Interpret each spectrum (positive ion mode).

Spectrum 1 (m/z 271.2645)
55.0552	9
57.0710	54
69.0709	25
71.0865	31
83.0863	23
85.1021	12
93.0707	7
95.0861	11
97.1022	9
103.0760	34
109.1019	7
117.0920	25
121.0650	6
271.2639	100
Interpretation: C17H35O2+; most likely C17H34O2 as [M+H]+. No structure assigned. Class: Fatty Acyls. (p = 0.98). Elutes at 86.1 min.
Peaks:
- m/z 271.2639 C17H35O2+ (precursor)
- m/z 117.0920 C6H13O2+
- m/z 109.1019 C8H13+
- m/z 103.0760 C5H11O2+
- m/z 97.1022 C7H13+
- m/z 95.0861 C7H11+
- m/z 93.0707 C7H9+
- m/z 85.1021 C6H13+
- m/z 83.0863 C6H11+
- m/z 71.0865 C5H11+
- m/z 69.0709 C5H9+
- m/z 57.0710 C4H9+
- m/z 55.0552 C4H7+

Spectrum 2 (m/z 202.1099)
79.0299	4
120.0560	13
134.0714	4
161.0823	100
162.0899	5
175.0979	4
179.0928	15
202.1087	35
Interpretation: Ion formula C10H12N5+; adduct and structure open. (p = 0.99). Elutes at 86.1 min.
Peaks:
- m/z 202.1087 C10H12N5+ (precursor)
- m/z 175.0979 C9H11N4+ (HCN lost)
- m/z 161.0823 C8H9N4+ (C2H3N lost)
- m/z 120.0560 C6H6N3+ (C4H6N2 lost)

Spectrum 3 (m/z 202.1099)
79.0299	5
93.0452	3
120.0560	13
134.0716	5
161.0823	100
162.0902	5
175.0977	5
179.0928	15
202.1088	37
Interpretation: Ion formula C10H12N5+; adduct and structure open. (p = 0.99). Elutes at 86.1 min.
Peaks:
- m/z 202.1088 C10H12N5+ (precursor)
- m/z 161.0823 C8H9N4+ (C2H3N lost)
- m/z 134.0716 C7H8N3+ (C3H4N2 lost)
- m/z 120.0560 C6H6N3+ (C4H6N2 lost)
- m/z 79.0299 C4H3N2+

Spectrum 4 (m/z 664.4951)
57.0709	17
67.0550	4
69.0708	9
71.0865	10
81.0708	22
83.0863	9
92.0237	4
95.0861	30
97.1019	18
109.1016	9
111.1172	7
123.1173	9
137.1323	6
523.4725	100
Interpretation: phosphatidylethanolamine; PE 30:0; C35H70NO8P; [M+H]+. Sum composition; the individual chains are not resolved. Elutes at 86.1 min.
Peaks:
- m/z 137.1323 C10H17+
- m/z 123.1173 C9H15+
- m/z 111.1172 C8H15+
- m/z 109.1016 C8H13+
- m/z 97.1019 C7H13+
- m/z 95.0861 C7H11+
- m/z 83.0863 C6H11+
- m/z 81.0708 C6H9+
- m/z 71.0865 C5H11+
- m/z 69.0708 C5H9+
- m/z 67.0550 C5H7+
- m/z 57.0709 C4H9+

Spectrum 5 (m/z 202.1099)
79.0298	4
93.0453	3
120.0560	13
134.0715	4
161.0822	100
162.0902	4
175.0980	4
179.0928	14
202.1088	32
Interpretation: Ion formula C10H12N5+; adduct and structure open. (p = 0.99). Elutes at 86.2 min.
Peaks:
- m/z 202.1088 C10H12N5+ (precursor)
- m/z 161.0822 C8H9N4+ (C2H3N lost)
- m/z 134.0715 C7H8N3+ (C3H4N2 lost)
- m/z 120.0560 C6H6N3+ (C4H6N2 lost)
- m/z 79.0298 C4H3N2+

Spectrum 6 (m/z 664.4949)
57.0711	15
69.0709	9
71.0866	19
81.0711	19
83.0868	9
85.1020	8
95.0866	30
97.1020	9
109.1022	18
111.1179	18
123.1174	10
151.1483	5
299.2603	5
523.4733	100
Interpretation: Fragments are those of a phosphatidylethanolamine. Mass fits PE 30:0, C35H70NO8P, as [M+H]+. Sum composition; the individual chains are not resolved. Elutes at 86.2 min.
Peaks:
- m/z 523.4733 C33H63O4+
- m/z 299.2603 C18H35O3+
- m/z 151.1483 C11H19+
- m/z 123.1174 C9H15+
- m/z 111.1179 C8H15+
- m/z 109.1022 C8H13+
- m/z 97.1020 C7H13+
- m/z 95.0866 C7H11+
- m/z 85.1020 C6H13+
- m/z 83.0868 C6H11+
- m/z 81.0711 C6H9+
- m/z 71.0866 C5H11+
- m/z 69.0709 C5H9+
- m/z 57.0711 C4H9+

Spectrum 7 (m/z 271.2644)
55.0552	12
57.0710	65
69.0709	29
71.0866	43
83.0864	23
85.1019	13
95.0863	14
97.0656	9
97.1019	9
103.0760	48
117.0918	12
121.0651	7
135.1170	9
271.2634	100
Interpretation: C17H35O2+; most likely C17H34O2 as [M+H]+. No structure assigned. Class: Fatty Acyls. (p = 0.95). Elutes at 86.2 min.
Peaks:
- m/z 271.2634 C17H35O2+ (precursor)
- m/z 135.1170 C10H15+
- m/z 117.0918 C6H13O2+
- m/z 103.0760 C5H11O2+
- m/z 97.1019 C7H13+
- m/z 97.0656 C6H9O+
- m/z 95.0863 C7H11+
- m/z 85.1019 C6H13+
- m/z 83.0864 C6H11+
- m/z 71.0866 C5H11+
- m/z 69.0709 C5H9+
- m/z 57.0710 C4H9+
- m/z 55.0552 C4H7+
Chance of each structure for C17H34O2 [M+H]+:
- Methyl hexadecanoate, CCCCCCCCCCCCCCCC(=O)OC, p=37%
- something else, p=63%

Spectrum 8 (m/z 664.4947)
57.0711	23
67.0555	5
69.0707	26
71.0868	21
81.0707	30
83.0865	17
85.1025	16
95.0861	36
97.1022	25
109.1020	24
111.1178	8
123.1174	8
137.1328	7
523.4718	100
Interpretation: phosphatidylethanolamine; PE 30:0; C35H70NO8P; [M+H]+. Elutes at 86.2 min.
Peaks:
- m/z 137.1328 C10H17+
- m/z 123.1174 C9H15+
- m/z 111.1178 C8H15+
- m/z 109.1020 C8H13+
- m/z 97.1022 C7H13+
- m/z 95.0861 C7H11+
- m/z 85.1025 C6H13+
- m/z 83.0865 C6H11+
- m/z 81.0707 C6H9+
- m/z 71.0868 C5H11+
- m/z 69.0707 C5H9+
- m/z 67.0555 C5H7+
- m/z 57.0711 C4H9+

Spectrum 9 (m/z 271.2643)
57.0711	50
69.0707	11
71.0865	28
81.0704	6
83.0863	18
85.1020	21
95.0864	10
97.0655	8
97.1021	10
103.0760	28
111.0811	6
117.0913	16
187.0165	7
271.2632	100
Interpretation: C17H35O2+; most likely C17H34O2 as [M+H]+. No structure assigned. Class: Fatty Acyls. (p = 0.95). Elutes at 86.2 min.
Peaks:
- m/z 271.2632 C17H35O2+ (precursor)
- m/z 117.0913 C6H13O2+
- m/z 111.0811 C7H11O+
- m/z 103.0760 C5H11O2+
- m/z 97.1021 C7H13+
- m/z 97.0655 C6H9O+
- m/z 95.0864 C7H11+
- m/z 85.1020 C6H13+
- m/z 83.0863 C6H11+
- m/z 81.0704 C6H9+
- m/z 71.0865 C5H11+
- m/z 69.0707 C5H9+
- m/z 57.0711 C4H9+
Chance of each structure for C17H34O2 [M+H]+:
- Methyl hexadecanoate, CCCCCCCCCCCCCCCC(=O)OC, p=37%
- something else, p=63%

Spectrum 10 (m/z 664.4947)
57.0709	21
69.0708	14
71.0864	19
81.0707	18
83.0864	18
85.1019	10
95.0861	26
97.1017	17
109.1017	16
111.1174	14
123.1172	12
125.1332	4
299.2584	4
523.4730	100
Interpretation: PE 30:0, C35H70NO8P, [M+H]+; phosphatidylethanolamine by its class-specific fragments. Sum composition; the individual chains are not resolved. Elutes at 86.2 min.
Peaks:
- m/z 125.1332 C9H17+
- m/z 123.1172 C9H15+
- m/z 111.1174 C8H15+
- m/z 109.1017 C8H13+
- m/z 97.1017 C7H13+
- m/z 95.0861 C7H11+
- m/z 85.1019 C6H13+
- m/z 83.0864 C6H11+
- m/z 81.0707 C6H9+
- m/z 71.0864 C5H11+
- m/z 69.0708 C5H9+
- m/z 57.0709 C4H9+

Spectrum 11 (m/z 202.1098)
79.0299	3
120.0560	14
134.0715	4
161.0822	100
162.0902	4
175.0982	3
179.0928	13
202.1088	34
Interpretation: Ion formula C10H12N5+; adduct and structure open. (p = 0.99). Elutes at 86.2 min.
Peaks:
- m/z 202.1088 C10H12N5+ (precursor)
- m/z 161.0822 C8H9N4+ (C2H3N lost)
- m/z 120.0560 C6H6N3+ (C4H6N2 lost)

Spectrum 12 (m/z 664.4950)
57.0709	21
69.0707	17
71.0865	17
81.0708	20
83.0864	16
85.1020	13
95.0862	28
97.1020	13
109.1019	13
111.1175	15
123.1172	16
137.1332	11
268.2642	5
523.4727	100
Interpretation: Fragments are those of a phosphatidylethanolamine. Mass fits PE 30:0, C35H70NO8P, as [M+H]+. Sum composition; the individual chains are not resolved. Elutes at 86.2 min.
Peaks:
- m/z 268.2642 C17H34NO+
- m/z 137.1332 C10H17+
- m/z 123.1172 C9H15+
- m/z 111.1175 C8H15+
- m/z 109.1019 C8H13+
- m/z 97.1020 C7H13+
- m/z 95.0862 C7H11+
- m/z 85.1020 C6H13+
- m/z 83.0864 C6H11+
- m/z 81.0708 C6H9+
- m/z 71.0865 C5H11+
- m/z 69.0707 C5H9+
- m/z 57.0709 C4H9+

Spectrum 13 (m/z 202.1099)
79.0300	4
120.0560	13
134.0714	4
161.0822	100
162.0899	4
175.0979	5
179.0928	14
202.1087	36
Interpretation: Ion formula C10H12N5+; adduct and structure open. (p = 0.99). Elutes at 86.2 min.
Peaks:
- m/z 202.1087 C10H12N5+ (precursor)
- m/z 175.0979 C9H11N4+ (HCN lost)
- m/z 161.0822 C8H9N4+ (C2H3N lost)
- m/z 120.0560 C6H6N3+ (C4H6N2 lost)
- m/z 79.0300 C4H3N2+

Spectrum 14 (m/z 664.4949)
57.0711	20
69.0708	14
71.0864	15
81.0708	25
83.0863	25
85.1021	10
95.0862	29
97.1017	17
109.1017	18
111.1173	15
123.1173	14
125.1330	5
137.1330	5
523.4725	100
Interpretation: Lipid: PE 30:0 (C35H70NO8P, [M+H]+). Only the total of carbons and double bonds is known. Elutes at 86.3 min.
Peaks:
- m/z 137.1330 C10H17+
- m/z 125.1330 C9H17+
- m/z 123.1173 C9H15+
- m/z 111.1173 C8H15+
- m/z 109.1017 C8H13+
- m/z 97.1017 C7H13+
- m/z 95.0862 C7H11+
- m/z 85.1021 C6H13+
- m/z 83.0863 C6H11+
- m/z 81.0708 C6H9+
- m/z 71.0864 C5H11+
- m/z 69.0708 C5H9+
- m/z 57.0711 C4H9+

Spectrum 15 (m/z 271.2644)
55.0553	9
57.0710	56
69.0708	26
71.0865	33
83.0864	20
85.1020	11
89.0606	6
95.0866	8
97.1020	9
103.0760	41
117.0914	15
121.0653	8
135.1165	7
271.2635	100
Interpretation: C17H35O2+; most likely C17H34O2 as [M+H]+. No structure assigned. (p = 0.96). Elutes at 86.3 min.
Peaks:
- m/z 271.2635 C17H35O2+ (precursor)
- m/z 117.0914 C6H13O2+
- m/z 103.0760 C5H11O2+
- m/z 97.1020 C7H13+
- m/z 95.0866 C7H11+
- m/z 85.1020 C6H13+
- m/z 83.0864 C6H11+
- m/z 71.0865 C5H11+
- m/z 69.0708 C5H9+
- m/z 57.0710 C4H9+
- m/z 55.0553 C4H7+
Chance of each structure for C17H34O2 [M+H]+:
- Methyl hexadecanoate, CCCCCCCCCCCCCCCC(=O)OC, p=37%
- something else, p=63%

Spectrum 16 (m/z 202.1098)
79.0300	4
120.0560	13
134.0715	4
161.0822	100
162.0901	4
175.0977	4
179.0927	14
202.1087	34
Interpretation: Ion formula C10H12N5+; adduct and structure open. (p = 0.99). Elutes at 86.3 min.
Peaks:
- m/z 202.1087 C10H12N5+ (precursor)
- m/z 161.0822 C8H9N4+ (C2H3N lost)
- m/z 134.0715 C7H8N3+ (C3H4N2 lost)
- m/z 120.0560 C6H6N3+ (C4H6N2 lost)

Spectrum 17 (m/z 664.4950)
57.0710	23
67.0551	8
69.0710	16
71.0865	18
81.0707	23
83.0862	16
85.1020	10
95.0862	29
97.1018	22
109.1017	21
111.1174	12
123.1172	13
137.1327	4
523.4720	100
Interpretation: Fragments are those of a phosphatidylethanolamine. Mass fits PE 30:0, C35H70NO8P, as [M+H]+. Sum composition; the individual chains are not resolved. Elutes at 86.3 min.
Peaks:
- m/z 137.1327 C10H17+
- m/z 123.1172 C9H15+
- m/z 111.1174 C8H15+
- m/z 109.1017 C8H13+
- m/z 97.1018 C7H13+
- m/z 95.0862 C7H11+
- m/z 85.1020 C6H13+
- m/z 83.0862 C6H11+
- m/z 81.0707 C6H9+
- m/z 71.0865 C5H11+
- m/z 69.0710 C5H9+
- m/z 67.0551 C5H7+
- m/z 57.0710 C4H9+

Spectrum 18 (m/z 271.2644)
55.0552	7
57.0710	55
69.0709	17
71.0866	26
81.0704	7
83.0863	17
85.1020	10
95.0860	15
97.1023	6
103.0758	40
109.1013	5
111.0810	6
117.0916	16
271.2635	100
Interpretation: C17H35O2+; most likely C17H34O2 as [M+H]+. No structure assigned. Class: Fatty Acyls. (p = 0.96). Elutes at 86.3 min.
Peaks:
- m/z 271.2635 C17H35O2+ (precursor)
- m/z 117.0916 C6H13O2+
- m/z 111.0810 C7H11O+
- m/z 109.1013 C8H13+
- m/z 103.0758 C5H11O2+
- m/z 97.1023 C7H13+
- m/z 95.0860 C7H11+
- m/z 85.1020 C6H13+
- m/z 83.0863 C6H11+
- m/z 81.0704 C6H9+
- m/z 71.0866 C5H11+
- m/z 69.0709 C5H9+
- m/z 57.0710 C4H9+
- m/z 55.0552 C4H7+
Chance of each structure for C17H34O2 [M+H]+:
- Methyl hexadecanoate, CCCCCCCCCCCCCCCC(=O)OC, p=37%
- something else, p=63%

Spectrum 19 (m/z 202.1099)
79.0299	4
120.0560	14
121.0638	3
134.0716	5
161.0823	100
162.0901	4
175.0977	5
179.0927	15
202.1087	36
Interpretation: Ion formula C10H12N5+; adduct and structure open. (p = 0.99). Elutes at 86.3 min.
Peaks:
- m/z 202.1087 C10H12N5+ (precursor)
- m/z 161.0823 C8H9N4+ (C2H3N lost)
- m/z 134.0716 C7H8N3+ (C3H4N2 lost)
- m/z 120.0560 C6H6N3+ (C4H6N2 lost)

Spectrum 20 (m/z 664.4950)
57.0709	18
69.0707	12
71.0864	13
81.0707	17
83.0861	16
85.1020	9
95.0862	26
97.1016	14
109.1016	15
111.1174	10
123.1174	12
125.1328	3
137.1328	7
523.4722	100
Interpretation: [M+H]+ of PE 30:0, C35H70NO8P (rule-based lipid annotation). Only the total of carbons and double bonds is known. Elutes at 86.3 min.
Peaks:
- m/z 137.1328 C10H17+
- m/z 123.1174 C9H15+
- m/z 111.1174 C8H15+
- m/z 109.1016 C8H13+
- m/z 97.1016 C7H13+
- m/z 95.0862 C7H11+
- m/z 85.1020 C6H13+
- m/z 83.0861 C6H11+
- m/z 81.0707 C6H9+
- m/z 71.0864 C5H11+
- m/z 69.0707 C5H9+
- m/z 57.0709 C4H9+

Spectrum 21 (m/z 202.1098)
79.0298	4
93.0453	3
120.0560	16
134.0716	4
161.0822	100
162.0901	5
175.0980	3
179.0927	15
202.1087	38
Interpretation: Ion formula C10H12N5+; adduct and structure open. (p = 0.99). Elutes at 86.3 min.
Peaks:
- m/z 202.1087 C10H12N5+ (precursor)
- m/z 161.0822 C8H9N4+ (C2H3N lost)
- m/z 120.0560 C6H6N3+ (C4H6N2 lost)

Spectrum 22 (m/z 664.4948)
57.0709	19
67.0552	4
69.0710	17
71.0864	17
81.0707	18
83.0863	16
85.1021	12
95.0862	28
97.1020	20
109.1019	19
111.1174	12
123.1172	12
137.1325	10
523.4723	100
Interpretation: PE 30:0, C35H70NO8P, [M+H]+; phosphatidylethanolamine by its class-specific fragments. Elutes at 86.3 min.
Peaks:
- m/z 137.1325 C10H17+
- m/z 123.1172 C9H15+
- m/z 111.1174 C8H15+
- m/z 109.1019 C8H13+
- m/z 97.1020 C7H13+
- m/z 95.0862 C7H11+
- m/z 85.1021 C6H13+
- m/z 83.0863 C6H11+
- m/z 81.0707 C6H9+
- m/z 71.0864 C5H11+
- m/z 69.0710 C5H9+
- m/z 67.0552 C5H7+
- m/z 57.0709 C4H9+

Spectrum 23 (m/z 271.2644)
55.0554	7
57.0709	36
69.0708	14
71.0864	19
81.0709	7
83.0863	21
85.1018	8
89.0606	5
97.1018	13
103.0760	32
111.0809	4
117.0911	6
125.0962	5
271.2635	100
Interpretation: C17H35O2+; most likely C17H34O2 as [M+H]+. No structure assigned. Class: Fatty Acyls. (p = 0.95). Elutes at 86.3 min.
Peaks:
- m/z 271.2635 C17H35O2+ (precursor)
- m/z 125.0962 C8H13O+
- m/z 117.0911 C6H13O2+
- m/z 111.0809 C7H11O+
- m/z 103.0760 C5H11O2+
- m/z 97.1018 C7H13+
- m/z 85.1018 C6H13+
- m/z 83.0863 C6H11+
- m/z 81.0709 C6H9+
- m/z 71.0864 C5H11+
- m/z 69.0708 C5H9+
- m/z 57.0709 C4H9+
- m/z 55.0554 C4H7+
Chance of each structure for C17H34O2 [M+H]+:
- Methyl hexadecanoate, CCCCCCCCCCCCCCCC(=O)OC, p=37%
- something else, p=63%

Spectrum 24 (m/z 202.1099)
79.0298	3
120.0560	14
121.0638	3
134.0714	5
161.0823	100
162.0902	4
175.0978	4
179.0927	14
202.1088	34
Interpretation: Ion formula C10H12N5+; adduct and structure open. (p = 0.99). Elutes at 86.3 min.
Peaks:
- m/z 202.1088 C10H12N5+ (precursor)
- m/z 161.0823 C8H9N4+ (C2H3N lost)
- m/z 134.0714 C7H8N3+ (C3H4N2 lost)
- m/z 120.0560 C6H6N3+ (C4H6N2 lost)

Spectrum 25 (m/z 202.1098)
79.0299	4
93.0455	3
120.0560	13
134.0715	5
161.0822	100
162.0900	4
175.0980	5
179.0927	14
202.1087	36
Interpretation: Ion formula C10H12N5+; adduct and structure open. (p = 0.99). Elutes at 86.4 min.
Peaks:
- m/z 202.1087 C10H12N5+ (precursor)
- m/z 175.0980 C9H11N4+ (HCN lost)
- m/z 161.0822 C8H9N4+ (C2H3N lost)
- m/z 134.0715 C7H8N3+ (C3H4N2 lost)
- m/z 120.0560 C6H6N3+ (C4H6N2 lost)

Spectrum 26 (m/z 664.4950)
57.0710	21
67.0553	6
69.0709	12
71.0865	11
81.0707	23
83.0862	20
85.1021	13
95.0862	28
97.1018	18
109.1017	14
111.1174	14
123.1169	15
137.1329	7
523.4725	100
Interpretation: [M+H]+ of PE 30:0, C35H70NO8P (rule-based lipid annotation). Only the total of carbons and double bonds is known. Elutes at 86.4 min.
Peaks:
- m/z 137.1329 C10H17+
- m/z 123.1169 C9H15+
- m/z 111.1174 C8H15+
- m/z 109.1017 C8H13+
- m/z 97.1018 C7H13+
- m/z 95.0862 C7H11+
- m/z 85.1021 C6H13+
- m/z 83.0862 C6H11+
- m/z 81.0707 C6H9+
- m/z 71.0865 C5H11+
- m/z 69.0709 C5H9+
- m/z 67.0553 C5H7+
- m/z 57.0710 C4H9+

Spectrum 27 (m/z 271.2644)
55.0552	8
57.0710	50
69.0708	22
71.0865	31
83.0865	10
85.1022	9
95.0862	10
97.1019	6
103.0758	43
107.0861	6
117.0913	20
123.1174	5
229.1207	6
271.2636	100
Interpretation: C17H35O2+; most likely C17H34O2 as [M+H]+. No structure assigned. Class: Fatty Acyls. (p = 0.95). Elutes at 86.4 min.
Peaks:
- m/z 271.2636 C17H35O2+ (precursor)
- m/z 123.1174 C9H15+
- m/z 117.0913 C6H13O2+
- m/z 107.0861 C8H11+
- m/z 103.0758 C5H11O2+
- m/z 97.1019 C7H13+
- m/z 95.0862 C7H11+
- m/z 85.1022 C6H13+
- m/z 83.0865 C6H11+
- m/z 71.0865 C5H11+
- m/z 69.0708 C5H9+
- m/z 57.0710 C4H9+
- m/z 55.0552 C4H7+
Chance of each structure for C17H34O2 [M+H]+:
- Methyl hexadecanoate, CCCCCCCCCCCCCCCC(=O)OC, p=37%
- something else, p=63%

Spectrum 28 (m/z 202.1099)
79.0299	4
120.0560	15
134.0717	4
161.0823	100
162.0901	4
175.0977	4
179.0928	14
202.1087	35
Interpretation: Ion formula C10H12N5+; adduct and structure open. (p = 0.99). Elutes at 86.4 min.
Peaks:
- m/z 202.1087 C10H12N5+ (precursor)
- m/z 161.0823 C8H9N4+ (C2H3N lost)
- m/z 134.0717 C7H8N3+ (C3H4N2 lost)
- m/z 120.0560 C6H6N3+ (C4H6N2 lost)

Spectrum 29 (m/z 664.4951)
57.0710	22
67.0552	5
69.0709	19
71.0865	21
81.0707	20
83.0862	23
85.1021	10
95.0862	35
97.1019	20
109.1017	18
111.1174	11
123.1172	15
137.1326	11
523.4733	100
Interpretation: Lipid: PE 30:0 (C35H70NO8P, [M+H]+). Elutes at 86.4 min.
Peaks:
- m/z 137.1326 C10H17+
- m/z 123.1172 C9H15+
- m/z 111.1174 C8H15+
- m/z 109.1017 C8H13+
- m/z 97.1019 C7H13+
- m/z 95.0862 C7H11+
- m/z 85.1021 C6H13+
- m/z 83.0862 C6H11+
- m/z 81.0707 C6H9+
- m/z 71.0865 C5H11+
- m/z 69.0709 C5H9+
- m/z 67.0552 C5H7+
- m/z 57.0710 C4H9+

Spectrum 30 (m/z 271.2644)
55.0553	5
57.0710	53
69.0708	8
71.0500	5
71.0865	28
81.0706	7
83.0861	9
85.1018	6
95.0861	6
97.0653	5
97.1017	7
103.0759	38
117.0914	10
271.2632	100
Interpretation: C17H35O2+; most likely C17H34O2 as [M+H]+. No structure assigned. Class: Fatty Acyls. (p = 0.96). Elutes at 86.4 min.
Peaks:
- m/z 271.2632 C17H35O2+ (precursor)
- m/z 117.0914 C6H13O2+
- m/z 103.0759 C5H11O2+
- m/z 97.1017 C7H13+
- m/z 97.0653 C6H9O+
- m/z 95.0861 C7H11+
- m/z 85.1018 C6H13+
- m/z 83.0861 C6H11+
- m/z 81.0706 C6H9+
- m/z 71.0865 C5H11+
- m/z 71.0500 C4H7O+
- m/z 69.0708 C5H9+
- m/z 57.0710 C4H9+
- m/z 55.0553 C4H7+
Chance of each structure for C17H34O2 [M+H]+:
- Methyl hexadecanoate, CCCCCCCCCCCCCCCC(=O)OC, p=37%
- something else, p=63%

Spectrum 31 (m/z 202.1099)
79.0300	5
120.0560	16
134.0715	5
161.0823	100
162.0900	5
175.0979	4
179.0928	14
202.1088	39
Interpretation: Ion formula C10H12N5+; adduct and structure open. (p = 0.99). Elutes at 86.4 min.
Peaks:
- m/z 202.1088 C10H12N5+ (precursor)
- m/z 175.0979 C9H11N4+ (HCN lost)
- m/z 161.0823 C8H9N4+ (C2H3N lost)
- m/z 134.0715 C7H8N3+ (C3H4N2 lost)
- m/z 120.0560 C6H6N3+ (C4H6N2 lost)
- m/z 79.0300 C4H3N2+

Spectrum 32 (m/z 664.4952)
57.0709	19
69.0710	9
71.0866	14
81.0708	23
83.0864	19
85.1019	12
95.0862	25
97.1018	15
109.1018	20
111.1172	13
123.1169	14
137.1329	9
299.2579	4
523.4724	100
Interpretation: [M+H]+ of PE 30:0, C35H70NO8P (rule-based lipid annotation). Elutes at 86.4 min.
Peaks:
- m/z 137.1329 C10H17+
- m/z 123.1169 C9H15+
- m/z 111.1172 C8H15+
- m/z 109.1018 C8H13+
- m/z 97.1018 C7H13+
- m/z 95.0862 C7H11+
- m/z 85.1019 C6H13+
- m/z 83.0864 C6H11+
- m/z 81.0708 C6H9+
- m/z 71.0866 C5H11+
- m/z 69.0710 C5H9+
- m/z 57.0709 C4H9+

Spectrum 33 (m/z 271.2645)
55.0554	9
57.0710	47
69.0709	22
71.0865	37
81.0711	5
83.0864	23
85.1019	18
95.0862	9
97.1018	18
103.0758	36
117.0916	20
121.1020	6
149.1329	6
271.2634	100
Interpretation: C17H35O2+; most likely C17H34O2 as [M+H]+. No structure assigned. Class: Fatty Acyls. (p = 0.96). Elutes at 86.4 min.
Peaks:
- m/z 271.2634 C17H35O2+ (precursor)
- m/z 149.1329 C11H17+
- m/z 121.1020 C9H13+
- m/z 117.0916 C6H13O2+
- m/z 103.0758 C5H11O2+
- m/z 97.1018 C7H13+
- m/z 95.0862 C7H11+
- m/z 85.1019 C6H13+
- m/z 83.0864 C6H11+
- m/z 81.0711 C6H9+
- m/z 71.0865 C5H11+
- m/z 69.0709 C5H9+
- m/z 57.0710 C4H9+
- m/z 55.0554 C4H7+
Chance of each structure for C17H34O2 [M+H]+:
- Methyl hexadecanoate, CCCCCCCCCCCCCCCC(=O)OC, p=37%
- something else, p=63%

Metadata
Source: Streptomyces coelicolor
Instrument: Diones UltiMate 3000
Preparation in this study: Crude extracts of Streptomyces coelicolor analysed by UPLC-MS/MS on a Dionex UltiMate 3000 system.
Project: Streptomyces data August 2019
